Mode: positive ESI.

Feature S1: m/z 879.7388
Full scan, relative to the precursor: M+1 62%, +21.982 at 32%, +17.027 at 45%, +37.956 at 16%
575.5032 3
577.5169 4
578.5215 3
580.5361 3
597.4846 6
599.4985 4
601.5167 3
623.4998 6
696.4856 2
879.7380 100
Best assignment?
Likely formula C55H100O6 ([M+Na]+, ion C55H100NaO6+). tR 4.7 min. CE 25.
Fragment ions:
879.7380 = C55H100NaO6+ (precursor)
623.4998 = C39H68NaO4+
601.5167 = C37H70NaO4+
597.4846 = C37H66NaO4+
577.5169 = C35H70NaO4+

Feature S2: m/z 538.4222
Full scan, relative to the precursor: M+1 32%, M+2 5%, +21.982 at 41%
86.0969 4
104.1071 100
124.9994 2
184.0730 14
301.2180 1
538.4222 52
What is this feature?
The ion is C28H61NO6P+. tR 4.7 min. CE 25.
Fragment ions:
538.4222 = C28H61NO6P+ (precursor)
184.0730 = C5H15NO4P+
104.1071 = C5H14NO+
86.0969 = C5H12N+

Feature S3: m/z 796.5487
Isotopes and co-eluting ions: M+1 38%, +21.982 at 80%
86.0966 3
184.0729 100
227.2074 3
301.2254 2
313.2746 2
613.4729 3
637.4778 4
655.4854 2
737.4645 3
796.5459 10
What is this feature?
No annotation. tR 4.9 min. CE 25.

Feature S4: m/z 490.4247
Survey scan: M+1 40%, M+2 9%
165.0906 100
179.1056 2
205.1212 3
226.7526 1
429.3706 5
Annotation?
The ion is C31H56NO3+. tR 5.0 min. CE 25.
Fragment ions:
165.0906 = C10H13O2+

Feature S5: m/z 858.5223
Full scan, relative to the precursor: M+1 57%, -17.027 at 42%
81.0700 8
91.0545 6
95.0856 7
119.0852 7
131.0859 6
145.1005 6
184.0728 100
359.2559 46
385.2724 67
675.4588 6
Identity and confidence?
Likely formula C48H76NO10P ([M+H]+, ion C48H77NO10P+). tR 5.0 min. CE 25.
Fragment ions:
675.4588 = C36H68O9P+
385.2724 = C18H42O6P+
184.0728 = C5H15NO4P+
145.1005 = C11H13+
131.0859 = C10H11+
119.0852 = C9H11+
95.0856 = C7H11+
91.0545 = C7H7+
81.0700 = C6H9+

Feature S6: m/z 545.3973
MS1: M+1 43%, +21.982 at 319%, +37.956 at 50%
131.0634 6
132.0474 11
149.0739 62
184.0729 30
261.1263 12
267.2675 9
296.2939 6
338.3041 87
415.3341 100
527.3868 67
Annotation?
Likely formula C29H56N2O5S ([M+H]+, ion C29H57N2O5S+). tR 5.1 min. CE 25.
Chance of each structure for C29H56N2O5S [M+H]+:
CCCCCCCCCCCCCCCCCC(=O)SCCNC(=O)CCNC(=O)C(O)C(C)(C)CO (in silico) 21%
something else 79%
Fragment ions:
527.3868 = C29H55N2O4S+ (loss of H2O)
267.2675 = C18H35O+
261.1263 = C11H21N2O3S+
184.0729 = C9H12O4+•
149.0739 = C5H13N2OS+
132.0474 = C5H10NOS+
131.0634 = C5H11N2S+

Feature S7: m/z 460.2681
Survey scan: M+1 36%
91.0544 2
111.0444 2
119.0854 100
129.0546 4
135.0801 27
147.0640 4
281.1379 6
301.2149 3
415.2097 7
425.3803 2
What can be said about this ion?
No confident match or formula. tR 5.1 min. CE 25.

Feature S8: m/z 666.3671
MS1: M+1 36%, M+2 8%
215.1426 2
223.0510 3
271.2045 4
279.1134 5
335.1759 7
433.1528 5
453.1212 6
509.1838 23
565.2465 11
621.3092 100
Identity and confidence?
Unassigned. tR 5.1 min. CE 25.

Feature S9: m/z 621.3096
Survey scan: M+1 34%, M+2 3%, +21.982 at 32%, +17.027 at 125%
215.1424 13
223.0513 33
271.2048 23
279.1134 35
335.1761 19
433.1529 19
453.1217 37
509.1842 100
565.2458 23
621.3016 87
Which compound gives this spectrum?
Not annotated. tR 5.2 min. CE 25.

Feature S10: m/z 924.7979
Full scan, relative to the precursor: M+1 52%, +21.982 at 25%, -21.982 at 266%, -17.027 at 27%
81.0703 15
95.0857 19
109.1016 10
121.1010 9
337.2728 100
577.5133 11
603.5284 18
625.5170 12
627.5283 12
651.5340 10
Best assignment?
Tentative composition C59H106NO6+. tR 5.5 min. CE 25.
Fragment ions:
651.5340 = C43H71O4+
337.2728 = C21H37O3+
121.1010 = C9H13+
109.1016 = C8H13+
95.0857 = C7H11+
81.0703 = C6H9+

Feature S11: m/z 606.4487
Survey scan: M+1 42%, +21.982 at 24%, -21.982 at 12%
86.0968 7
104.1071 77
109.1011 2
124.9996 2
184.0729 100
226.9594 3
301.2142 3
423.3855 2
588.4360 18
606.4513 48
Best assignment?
Fragments are those of a lysophosphatidylcholine. Mass fits LPC 24:1, C32H64NO7P, as [M+H]+. tR 5.5 min. CE 25.
Fragment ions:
606.4513 = C32H65NO7P+ (precursor)
184.0729 = C5H15NO4P+
104.1071 = C5H14NO+
86.0968 = C5H12N+

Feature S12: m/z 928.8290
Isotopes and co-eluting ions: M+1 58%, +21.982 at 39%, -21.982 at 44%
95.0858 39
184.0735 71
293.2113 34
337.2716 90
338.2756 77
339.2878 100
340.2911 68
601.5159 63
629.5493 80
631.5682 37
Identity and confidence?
Level 4: C59H110NO6+. tR 5.6 min. CE 25.
Fragment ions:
631.5682 = C41H75O4+
629.5493 = C41H73O4+
293.2113 = C18H29O3+
184.0735 = C9H12O4+•
95.0858 = C7H11+

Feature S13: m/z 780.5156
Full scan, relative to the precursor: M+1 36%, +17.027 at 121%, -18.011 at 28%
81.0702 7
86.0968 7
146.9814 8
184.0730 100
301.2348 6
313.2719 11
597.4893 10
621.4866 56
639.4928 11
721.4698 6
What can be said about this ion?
The ion is C43H75NO9P+. Class: Glycerophospholipids. tR 5.7 min. CE 25.
Fragment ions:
639.4928 = C41H68O3P+
597.4893 = C39H65O4+
184.0730 = C5H15NO4P+
86.0968 = C5H12N+
81.0702 = C6H9+

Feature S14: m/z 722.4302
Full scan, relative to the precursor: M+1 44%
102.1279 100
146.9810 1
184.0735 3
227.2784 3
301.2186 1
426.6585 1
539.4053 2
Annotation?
Unknown. tR 5.7 min. CE 25.

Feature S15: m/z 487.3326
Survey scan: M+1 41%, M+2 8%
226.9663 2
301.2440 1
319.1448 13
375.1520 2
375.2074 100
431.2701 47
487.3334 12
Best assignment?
Likely formula C30H47O3P ([M+H]+, ion C30H48O3P+). tR 5.7 min. CE 25.
Chance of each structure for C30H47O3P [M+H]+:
CCP(=O)(Oc1ccc(C(C)(C)C)cc1C(C)(C)C)Oc1ccc(C(C)(C)C)cc1C(C)(C)C (in silico) 8%
bis(2,4-ditert-butyl-6-methylphenyl) hydrogen phosphite, Cc1cc(C(C)(C)C)cc(C(C)(C)C)c1OP(O)Oc1c(C)cc(C(C)(C)C)cc1C(C)(C)C 6%
bis(2,4-ditert-butylphenyl) ethyl phosphite, CCOP(Oc1ccc(C(C)(C)C)cc1C(C)(C)C)Oc1ccc(C(C)(C)C)cc1C(C)(C)C 4%
bis(2,6-ditert-butyl-4-methylphenyl) hydrogen phosphite, Cc1cc(C(C)(C)C)c(OP(O)Oc2c(C(C)(C)C)cc(C)cc2C(C)(C)C)c(C(C)(C)C)c1 4%
something else 78%
Fragment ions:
487.3334 = C30H48O3P+ (precursor)
431.2701 = C26H40O3P+ (loss of C4H8)
375.2074 = C22H32O3P+

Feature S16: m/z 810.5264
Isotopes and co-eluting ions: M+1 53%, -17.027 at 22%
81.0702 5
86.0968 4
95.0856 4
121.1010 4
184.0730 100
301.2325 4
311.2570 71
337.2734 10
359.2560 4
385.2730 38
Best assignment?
Lipid PS 38:5 (C44H76NO10P, [M+H]+); chains and positions are not fixed. tR 5.7 min. CE 25.
Fragment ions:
337.2734 = C21H37O3+
184.0730 = C5H15NO4P+
86.0968 = C5H12N+
81.0702 = C6H9+

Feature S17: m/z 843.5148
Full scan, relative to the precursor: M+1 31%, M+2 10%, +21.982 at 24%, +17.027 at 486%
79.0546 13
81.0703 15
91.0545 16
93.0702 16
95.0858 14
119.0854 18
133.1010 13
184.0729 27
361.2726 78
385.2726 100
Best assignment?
The ion is C46H77NaO10P+. This ion alone may not settle the call. tR 5.8 min. CE 25.
Fragment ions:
361.2726 = C21H38NaO3+
184.0729 = C9H12O4+•
133.1010 = C10H13+
119.0854 = C9H11+
95.0858 = C7H11+
93.0702 = C7H9+
91.0545 = C7H7+
81.0703 = C6H9+
79.0546 = C6H7+

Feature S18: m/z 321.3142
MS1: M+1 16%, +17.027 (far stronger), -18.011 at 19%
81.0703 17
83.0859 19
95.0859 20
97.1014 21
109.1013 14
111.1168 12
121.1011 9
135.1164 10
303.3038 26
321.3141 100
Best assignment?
The ion is C22H41O+. tR 5.8 min. CE 25.
Fragment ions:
321.3141 = C22H41O+ (precursor)
303.3038 = C22H39+ (loss of H2O)
135.1164 = C10H15+
121.1011 = C9H13+
111.1168 = C8H15+
109.1013 = C8H13+
97.1014 = C7H13+
95.0859 = C7H11+
83.0859 = C6H11+
81.0703 = C6H9+

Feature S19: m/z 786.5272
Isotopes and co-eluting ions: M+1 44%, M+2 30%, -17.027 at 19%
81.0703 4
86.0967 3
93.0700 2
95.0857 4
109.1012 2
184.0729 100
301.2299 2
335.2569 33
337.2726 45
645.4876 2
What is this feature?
Lipid PS 36:3 (C42H76NO10P, [M+H]+); chains and positions are not fixed. tR 5.8 min. CE 25.
Fragment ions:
184.0729 = C5H15NO4P+
81.0703 = C6H9+

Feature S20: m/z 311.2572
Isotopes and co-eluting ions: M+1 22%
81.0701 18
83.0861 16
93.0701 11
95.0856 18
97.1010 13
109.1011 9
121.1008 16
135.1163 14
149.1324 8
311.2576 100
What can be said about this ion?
The ion is C19H35O3+. Class: Glycerolipids. tR 5.8 min. CE 25.
Fragment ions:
311.2576 = C19H35O3+ (precursor)
149.1324 = C11H17+
135.1163 = C10H15+
121.1008 = C9H13+
109.1011 = C8H13+
97.1010 = C7H13+
95.0856 = C7H11+
93.0701 = C7H9+
83.0861 = C6H11+
81.0701 = C6H9+

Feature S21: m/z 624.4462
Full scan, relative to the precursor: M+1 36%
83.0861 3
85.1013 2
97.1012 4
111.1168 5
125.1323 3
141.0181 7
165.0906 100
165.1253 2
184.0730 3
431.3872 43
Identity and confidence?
The ion is C35H62NO8+. tR 5.8 min. CE 25.
Fragment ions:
431.3872 = C29H51O2+
165.0906 = C10H13O2+
141.0181 = C6H5O4+
111.1168 = C8H15+

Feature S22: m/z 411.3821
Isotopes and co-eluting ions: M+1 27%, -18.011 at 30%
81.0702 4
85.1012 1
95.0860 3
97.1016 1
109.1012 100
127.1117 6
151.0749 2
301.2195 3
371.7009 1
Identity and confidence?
The ion is C26H51O3+. tR 5.8 min. CE 25.
Fragment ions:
127.1117 = C8H15O+
109.1012 = C8H13+
81.0702 = C6H9+

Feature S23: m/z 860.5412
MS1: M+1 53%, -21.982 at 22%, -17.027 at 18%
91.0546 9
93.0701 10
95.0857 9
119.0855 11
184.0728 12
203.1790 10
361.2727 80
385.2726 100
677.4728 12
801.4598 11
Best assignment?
Likely formula C48H78NO10P ([M+H]+, ion C48H79NO10P+). tR 5.9 min. CE 25.
Fragment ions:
385.2726 = C18H42O6P+
203.1790 = C15H23+
184.0728 = C5H15NO4P+
119.0855 = C9H11+
95.0857 = C7H11+
93.0701 = C7H9+
91.0546 = C7H7+

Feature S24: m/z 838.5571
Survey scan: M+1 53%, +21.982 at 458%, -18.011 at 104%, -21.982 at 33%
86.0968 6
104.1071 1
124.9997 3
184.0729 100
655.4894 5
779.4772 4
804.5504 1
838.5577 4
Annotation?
The ion is C46H81NO10P+. tR 5.9 min. CE 25.
Fragment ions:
838.5577 = C46H81NO10P+ (precursor)
184.0729 = C5H15NO4P+
86.0968 = C5H12N+

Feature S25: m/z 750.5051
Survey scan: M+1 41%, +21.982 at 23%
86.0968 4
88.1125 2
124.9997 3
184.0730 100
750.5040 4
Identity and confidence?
Likely formula C42H72NO8P ([M+H]+, ion C42H73NO8P+). Class: Glycerophospholipids. tR 5.9 min. CE 25.
Fragment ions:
750.5040 = C42H73NO8P+ (precursor)
184.0730 = C5H15NO4P+
86.0968 = C5H12N+

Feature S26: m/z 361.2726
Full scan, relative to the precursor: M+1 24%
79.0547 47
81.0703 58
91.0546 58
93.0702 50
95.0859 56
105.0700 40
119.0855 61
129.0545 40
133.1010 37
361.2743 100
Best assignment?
The ion is C23H37O3+. tR 5.9 min. CE 25.
Fragment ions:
361.2743 = C23H37O3+ (precursor)
133.1010 = C10H13+
129.0545 = C6H9O3+
119.0855 = C9H11+
105.0700 = C8H9+
95.0859 = C7H11+
93.0702 = C7H9+
91.0546 = C7H7+
81.0703 = C6H9+
79.0547 = C6H7+

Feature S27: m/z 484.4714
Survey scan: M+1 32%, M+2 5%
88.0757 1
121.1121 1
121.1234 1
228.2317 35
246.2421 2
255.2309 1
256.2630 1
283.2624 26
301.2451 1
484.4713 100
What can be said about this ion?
Tentative composition C30H62NO3+. tR 6.0 min. CE 25.
Chance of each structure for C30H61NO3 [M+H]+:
CCCCCCCCCCCCCCCC(=O)OCCN(CCO)CCCCCCCCCC (in silico) 10%
something else 90%
Fragment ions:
484.4713 = C30H62NO3+ (precursor)
283.2624 = C18H35O2+
246.2421 = C14H32NO2+
228.2317 = C14H30NO+

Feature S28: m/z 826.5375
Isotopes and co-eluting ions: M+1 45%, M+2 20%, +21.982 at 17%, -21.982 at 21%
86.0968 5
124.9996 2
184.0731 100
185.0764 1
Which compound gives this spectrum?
Lipid PC 40:10 (C48H76NO8P, [M+H]+); chains and positions are not fixed. tR 6.1 min. CE 25.
Fragment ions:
184.0731 = C5H15NO4P+
86.0968 = C5H12N+

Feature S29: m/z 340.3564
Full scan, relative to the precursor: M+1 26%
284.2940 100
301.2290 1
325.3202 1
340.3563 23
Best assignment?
The ion is C22H46NO+. tR 6.1 min. CE 25.
Fragment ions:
340.3563 = C22H46NO+ (precursor)
284.2940 = C18H38NO+ (loss of C4H8)

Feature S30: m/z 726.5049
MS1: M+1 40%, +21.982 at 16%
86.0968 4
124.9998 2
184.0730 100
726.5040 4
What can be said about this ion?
Likely formula C40H72NO8P ([M+H]+, ion C40H73NO8P+). Class: Glycerophospholipids. tR 6.2 min. CE 25.
Fragment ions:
726.5040 = C40H73NO8P+ (precursor)
184.0730 = C5H15NO4P+
86.0968 = C5H12N+

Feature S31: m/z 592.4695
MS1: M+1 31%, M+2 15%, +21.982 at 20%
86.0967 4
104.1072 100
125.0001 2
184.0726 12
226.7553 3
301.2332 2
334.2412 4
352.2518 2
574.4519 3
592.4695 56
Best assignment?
Lipid LPC O-24:1 (C32H66NO6P, [M+H]+); chains and positions are not fixed. tR 6.2 min. CE 25.
Fragment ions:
592.4695 = C32H67NO6P+ (precursor)
104.1072 = C5H14NO+
86.0967 = C5H12N+

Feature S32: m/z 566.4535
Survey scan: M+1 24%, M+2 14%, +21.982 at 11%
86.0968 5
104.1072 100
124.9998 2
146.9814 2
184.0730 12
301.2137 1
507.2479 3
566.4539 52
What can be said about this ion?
The ion is C30H65NO6P+. Class: Glycerophospholipids. tR 6.2 min. CE 25.
Fragment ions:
566.4539 = C30H65NO6P+ (precursor)
184.0730 = C5H15NO4P+
104.1072 = C5H14NO+
86.0968 = C5H12N+

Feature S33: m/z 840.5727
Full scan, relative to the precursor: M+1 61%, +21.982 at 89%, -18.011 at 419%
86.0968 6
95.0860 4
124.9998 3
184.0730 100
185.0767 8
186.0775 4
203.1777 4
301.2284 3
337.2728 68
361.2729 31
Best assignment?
Likely formula C46H82NO10P ([M+H]+, ion C46H83NO10P+). tR 6.2 min. CE 25.
Fragment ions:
361.2729 = C23H37O3+
337.2728 = C21H37O3+
184.0730 = C5H15NO4P+
95.0860 = C7H11+
86.0968 = C5H12N+

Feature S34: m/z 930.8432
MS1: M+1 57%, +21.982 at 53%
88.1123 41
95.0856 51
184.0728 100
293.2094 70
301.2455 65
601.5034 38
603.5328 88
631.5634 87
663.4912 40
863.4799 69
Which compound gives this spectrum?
Formula only (level 4): ion C59H112NO6+; adduct uncertain. tR 6.3 min. CE 25.
Fragment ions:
184.0728 = C9H12O4+•
95.0856 = C7H11+
88.1123 = C5H14N+

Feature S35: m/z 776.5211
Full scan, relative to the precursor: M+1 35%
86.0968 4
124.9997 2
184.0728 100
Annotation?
Likely formula C44H74NO8P ([M+H]+, ion C44H75NO8P+). tR 6.3 min. CE 25.
Fragment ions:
184.0728 = C5H15NO4P+
86.0968 = C5H12N+

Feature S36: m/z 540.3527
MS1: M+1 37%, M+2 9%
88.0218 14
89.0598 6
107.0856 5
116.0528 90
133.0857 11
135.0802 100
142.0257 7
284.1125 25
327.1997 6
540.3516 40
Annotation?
No annotation. tR 6.4 min. CE 25.

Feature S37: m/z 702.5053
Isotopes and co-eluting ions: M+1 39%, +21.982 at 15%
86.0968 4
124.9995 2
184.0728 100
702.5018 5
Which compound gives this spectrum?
Likely formula C38H72NO8P ([M+H]+, ion C38H73NO8P+). Class: Glycerophospholipids. tR 6.4 min. CE 25.
Fragment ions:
702.5018 = C38H73NO8P+ (precursor)
184.0728 = C5H15NO4P+

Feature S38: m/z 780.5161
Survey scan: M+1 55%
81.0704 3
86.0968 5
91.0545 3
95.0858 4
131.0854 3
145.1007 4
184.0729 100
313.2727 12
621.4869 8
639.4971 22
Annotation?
The ion is C43H75NO9P+. tR 6.4 min. CE 25.
Fragment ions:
184.0729 = C5H15NO4P+
145.1007 = C11H13+
95.0858 = C7H11+
86.0968 = C5H12N+

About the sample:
Acquired on: Thermo Q Exactive Plus Orbitrap
Study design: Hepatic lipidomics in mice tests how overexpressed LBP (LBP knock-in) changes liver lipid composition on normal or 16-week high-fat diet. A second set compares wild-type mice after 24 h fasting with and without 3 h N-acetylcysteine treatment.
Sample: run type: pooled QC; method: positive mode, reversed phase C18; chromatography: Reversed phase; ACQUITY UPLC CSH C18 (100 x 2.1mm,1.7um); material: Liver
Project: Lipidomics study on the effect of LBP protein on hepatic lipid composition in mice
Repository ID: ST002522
